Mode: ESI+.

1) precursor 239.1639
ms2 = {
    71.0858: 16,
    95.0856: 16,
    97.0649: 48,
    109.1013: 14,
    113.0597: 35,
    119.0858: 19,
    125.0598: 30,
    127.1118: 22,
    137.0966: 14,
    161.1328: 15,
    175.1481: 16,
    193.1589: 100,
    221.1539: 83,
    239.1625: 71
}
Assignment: Formula C14H22O3, ion [M+H]+. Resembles 3,4-Dimethyl-5-pentyl-2-furanpropanoic acid (CCCCCc1oc(CCC(=O)O)c(C)c1C) but not peak for peak; possibly an isomer. Belongs to Fatty Acyls. It comes off at 224 s.
Peak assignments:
71.0858: C5H11+
95.0856: C7H11+
109.1013: C8H13+
119.0858: C9H11+
137.0966: C9H13O+
175.1481: C13H19+ (loss of CH2O2 + H2O)
193.1589: C13H21O+ (loss of CH2O2)
221.1539: C14H21O2+ (loss of H2O)
239.1625: C14H23O3+ (precursor)

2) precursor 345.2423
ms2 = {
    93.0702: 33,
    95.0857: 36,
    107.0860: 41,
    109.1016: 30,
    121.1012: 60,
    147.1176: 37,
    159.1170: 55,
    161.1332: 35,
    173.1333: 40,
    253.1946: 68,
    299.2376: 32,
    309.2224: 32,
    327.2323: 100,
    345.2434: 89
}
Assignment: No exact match. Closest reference: 3-alpha-7-beta-12-keto, CC(CCC(=O)O)C1CCC2C3C(O)CC4CC(O)CCC4(C)C3CC(=O)C12C ([M+H-2H2O]+ 371.2581), shifted by -26.0157 (-C2H2). Ion formula C22H33O3+. The scaffold is a hypothesis. It comes off at 236 s.
Peak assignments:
93.0702: C7H9+
95.0857: C7H11+
107.0860: C8H11+
109.1016: C8H13+
121.1012: C9H13+
147.1176: C11H15+
159.1170: C12H15+
161.1332: C12H17+
173.1333: C13H17+
253.1946: C19H25+ (loss of C3H8O3)
299.2376: C21H31O+ (loss of CH2O2)
309.2224: C22H29O+ (loss of 2 H2O)
327.2323: C22H31O2+ (loss of H2O)
345.2434: C22H33O3+ (precursor)

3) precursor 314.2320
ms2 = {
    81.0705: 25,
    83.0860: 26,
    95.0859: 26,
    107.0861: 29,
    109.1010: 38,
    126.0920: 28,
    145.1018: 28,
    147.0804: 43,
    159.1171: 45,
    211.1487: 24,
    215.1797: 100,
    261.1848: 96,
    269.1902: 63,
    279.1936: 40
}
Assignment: Composition C17H32NO4+; not identified further. It comes off at 228 s.
Peak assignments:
81.0705: C6H9+
83.0860: C6H11+
95.0859: C7H11+
107.0861: C8H11+
109.1010: C8H13+
145.1018: C11H13+
147.0804: C10H11O+
159.1171: C12H15+
211.1487: C16H19+
215.1797: C16H23+ (loss of CH9NO4)
261.1848: C17H25O2+ (loss of 2 H2O + NH3)

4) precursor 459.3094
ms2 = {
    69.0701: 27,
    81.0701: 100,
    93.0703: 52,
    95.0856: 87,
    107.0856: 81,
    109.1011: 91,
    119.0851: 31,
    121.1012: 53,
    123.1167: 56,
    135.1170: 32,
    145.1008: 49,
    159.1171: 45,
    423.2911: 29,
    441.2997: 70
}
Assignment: Formula only (level 4): ion C28H43O5+; adduct uncertain. It comes off at 239 s.
Peak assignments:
69.0701: C5H9+
81.0701: C6H9+
93.0703: C7H9+
95.0856: C7H11+
107.0856: C8H11+
109.1011: C8H13+
119.0851: C9H11+
121.1012: C9H13+
123.1167: C9H15+
135.1170: C10H15+
145.1008: C11H13+
159.1171: C12H15+
423.2911: C28H39O3+ (loss of 2 H2O)
441.2997: C28H41O4+ (loss of H2O)

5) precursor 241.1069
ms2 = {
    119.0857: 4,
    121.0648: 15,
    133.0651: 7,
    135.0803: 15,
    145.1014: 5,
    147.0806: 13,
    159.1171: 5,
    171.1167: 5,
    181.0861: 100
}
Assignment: Ion C12H17O5+, likely [M+H]+ of C12H16O5; structure open. It comes off at 227 s.
Peak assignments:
119.0857: C9H11+
121.0648: C8H9O+
133.0651: C9H9O+
135.0803: C9H11O+
145.1014: C11H13+ (loss of CH4O5)
147.0806: C10H11O+ (loss of C2H6O4)
181.0861: C10H13O3+ (loss of C2H4O2)

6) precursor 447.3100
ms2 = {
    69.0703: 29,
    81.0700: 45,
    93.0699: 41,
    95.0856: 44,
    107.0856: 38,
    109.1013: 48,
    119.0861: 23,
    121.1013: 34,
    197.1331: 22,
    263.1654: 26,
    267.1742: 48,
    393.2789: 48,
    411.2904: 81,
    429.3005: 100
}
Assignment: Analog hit: cholic acid | CC(CCC(=O)O)C1CCC2C3C(O)CC4CC(O)CCC4(C)C3CC(O)C12C | [M+H-H2O]+ | delta +56.0262 | +C3H4O. Ion formula C27H43O5+. Treat the relationship as a lead only. It comes off at 242 s.
Peak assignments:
69.0703: C5H9+
81.0700: C6H9+
93.0699: C7H9+
95.0856: C7H11+
107.0856: C8H11+
109.1013: C8H13+
119.0861: C9H11+
121.1013: C9H13+
393.2789: C27H37O2+ (loss of 3 H2O)
411.2904: C27H39O3+ (loss of 2 H2O)
429.3005: C27H41O4+ (loss of H2O)

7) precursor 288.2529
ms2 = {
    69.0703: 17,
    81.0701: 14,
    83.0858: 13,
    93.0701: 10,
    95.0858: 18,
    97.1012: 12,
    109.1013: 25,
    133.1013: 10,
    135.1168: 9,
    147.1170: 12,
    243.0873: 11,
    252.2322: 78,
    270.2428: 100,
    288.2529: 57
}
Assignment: Ion C16H34NO3+, likely [M+H]+ of C16H33NO3; structure open. It comes off at 248 s.
Peak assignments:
69.0703: C5H9+
81.0701: C6H9+
83.0858: C6H11+
93.0701: C7H9+
95.0858: C7H11+
97.1012: C7H13+
109.1013: C8H13+
133.1013: C10H13+
135.1168: C10H15+
147.1170: C11H15+
252.2322: C16H30NO+ (loss of 2 H2O)
270.2428: C16H32NO2+ (loss of H2O)
288.2529: C16H34NO3+ (precursor)

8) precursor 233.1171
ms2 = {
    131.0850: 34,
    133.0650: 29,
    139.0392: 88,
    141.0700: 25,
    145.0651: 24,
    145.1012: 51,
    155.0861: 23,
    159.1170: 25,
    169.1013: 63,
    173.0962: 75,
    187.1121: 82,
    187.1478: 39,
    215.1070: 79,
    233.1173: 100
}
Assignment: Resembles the [M+H]+ spectrum of Terrecyclic Acid (C=C1C(=O)CC2C3CCC(C(=O)O)C12CC3(C)C, m/z 249.1485); the precursor differs by -CH4. So [M+H]+ of C14H16O3. The formula is firmer than the structure. It comes off at 207 s.
Peak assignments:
131.0850: C10H11+
133.0650: C9H9O+
141.0700: C11H9+ (loss of C3H8O3)
145.0651: C10H9O+ (loss of C4H8O2)
145.1012: C11H13+ (loss of C3H4O3)
155.0861: C12H11+ (loss of C2H6O3)
159.1170: C12H15+ (loss of C2H2O3)
169.1013: C13H13+ (loss of CH2O2 + H2O)
173.0962: C12H13O+ (loss of C2H4O2)
187.1121: C13H15O+ (loss of CH2O2)
215.1070: C14H15O2+ (loss of H2O)
233.1173: C14H17O3+ (precursor)

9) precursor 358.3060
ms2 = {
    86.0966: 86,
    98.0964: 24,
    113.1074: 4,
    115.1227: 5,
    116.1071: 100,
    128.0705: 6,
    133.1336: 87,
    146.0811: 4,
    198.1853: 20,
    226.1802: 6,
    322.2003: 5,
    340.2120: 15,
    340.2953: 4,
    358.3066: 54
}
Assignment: Ion C19H40N3O3+, likely [M+H]+ of C19H39N3O3; structure open. Class: Carboxylic acids and derivatives. It comes off at 220 s.
Peak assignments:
86.0966: C5H12N+
98.0964: C6H12N+
115.1227: C6H15N2+
116.1071: C6H14NO+
128.0705: C6H10NO2+
133.1336: C6H17N2O+
146.0811: C6H12NO3+
198.1853: C12H24NO+
226.1802: C13H24NO2+
340.2953: C19H38N3O2+ (loss of H2O)
358.3066: C19H40N3O3+ (precursor)

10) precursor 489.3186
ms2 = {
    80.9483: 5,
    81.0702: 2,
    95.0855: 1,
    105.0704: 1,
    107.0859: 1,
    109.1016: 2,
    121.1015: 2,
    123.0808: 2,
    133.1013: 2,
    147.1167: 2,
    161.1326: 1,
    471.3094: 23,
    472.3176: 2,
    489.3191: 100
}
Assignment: Ion C27H46NaO6+, likely [M+Na]+ of C27H46O6; structure open. It comes off at 263 s.
Peak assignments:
81.0702: C6H9+
95.0855: C7H11+
105.0704: C8H9+
107.0859: C8H11+
109.1016: C8H13+
121.1015: C9H13+
123.0808: C8H11O+
133.1013: C10H13+
147.1167: C11H15+
161.1326: C12H17+
471.3094: C27H44NaO5+ (loss of H2O)
489.3191: C27H46NaO6+ (precursor)

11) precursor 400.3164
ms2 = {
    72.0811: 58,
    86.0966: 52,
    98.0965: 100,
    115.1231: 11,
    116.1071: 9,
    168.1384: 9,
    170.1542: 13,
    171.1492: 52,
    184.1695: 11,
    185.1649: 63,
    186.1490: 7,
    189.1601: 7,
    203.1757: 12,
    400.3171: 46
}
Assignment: Best ion formula, uncertain: C21H42N3O4+. It comes off at 239 s.
Peak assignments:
72.0811: C4H10N+
86.0966: C5H12N+
98.0965: C6H12N+
115.1231: C6H15N2+
116.1071: C6H14NO+
168.1384: C10H18NO+
170.1542: C10H20NO+
171.1492: C9H19N2O+
184.1695: C11H22NO+
185.1649: C10H21N2O+
186.1490: C10H20NO2+
189.1601: C9H21N2O2+
203.1757: C10H23N2O2+
400.3171: C21H42N3O4+ (precursor)

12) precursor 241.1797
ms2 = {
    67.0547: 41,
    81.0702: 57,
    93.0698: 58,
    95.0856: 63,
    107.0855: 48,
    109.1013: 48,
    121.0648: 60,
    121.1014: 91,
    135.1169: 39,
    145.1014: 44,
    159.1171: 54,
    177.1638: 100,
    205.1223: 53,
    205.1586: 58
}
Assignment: Ion C14H25O3+, likely [M+H]+ of C14H24O3; structure open. It comes off at 209 s.
Peak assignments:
67.0547: C5H7+
81.0702: C6H9+
93.0698: C7H9+
95.0856: C7H11+
107.0855: C8H11+
109.1013: C8H13+
121.0648: C8H9O+
121.1014: C9H13+
135.1169: C10H15+
145.1014: C11H13+ (loss of C3H12O3)
159.1171: C12H15+ (loss of C2H10O3)
177.1638: C13H21+ (loss of CH2O2 + H2O)
205.1586: C14H21O+ (loss of 2 H2O)

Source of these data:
Sample origin: Rattus norvegicus
Acquired on: Q Exactive
Preparation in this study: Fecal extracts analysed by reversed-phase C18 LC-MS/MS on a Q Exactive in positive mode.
Sample: treatment: prebiotic diet; setting: normal light-dark cycle; material: feces
Project: ONR Primary - Rat - fecal
Repository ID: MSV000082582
